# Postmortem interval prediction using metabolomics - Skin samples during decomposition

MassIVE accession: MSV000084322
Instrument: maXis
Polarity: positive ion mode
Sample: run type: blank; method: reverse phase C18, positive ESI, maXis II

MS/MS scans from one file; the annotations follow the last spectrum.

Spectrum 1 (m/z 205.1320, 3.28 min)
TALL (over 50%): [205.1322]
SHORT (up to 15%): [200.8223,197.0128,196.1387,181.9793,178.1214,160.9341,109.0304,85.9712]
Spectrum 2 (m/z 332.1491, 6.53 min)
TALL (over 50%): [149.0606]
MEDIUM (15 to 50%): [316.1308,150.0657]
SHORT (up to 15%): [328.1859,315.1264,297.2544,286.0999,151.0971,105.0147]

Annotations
1 (205.1320): Ion formula C10H18N2NaO+; adduct and structure open. This ion alone may not settle the call. (p = 0.92).
Peak assignments: 178.1214 C9H17NNaO+ loss of HCN | 205.1322 precursor
2 (332.1491): Best structure, with high confidence: Diethylene glycol dibenzoate, O=C(OCCOCCOC(=O)c1ccccc1)c1ccccc1 (C18H18O5, [M+NH4]+). (p = 0.92).
Ranked candidates for C18H18O5 [M+NH4]+: Diethylene glycol dibenzoate, O=C(OCCOCCOC(=O)c1ccccc1)c1ccccc1 (0.92) | something else (0.08)
Peak assignments: 149.0606 C9H9O2+ (*CCOC(=O)c1ccccc1) | 151.0971 C6H15O4+ loss of C12H7NO | 315.1264 C18H19O5+ loss of NH3
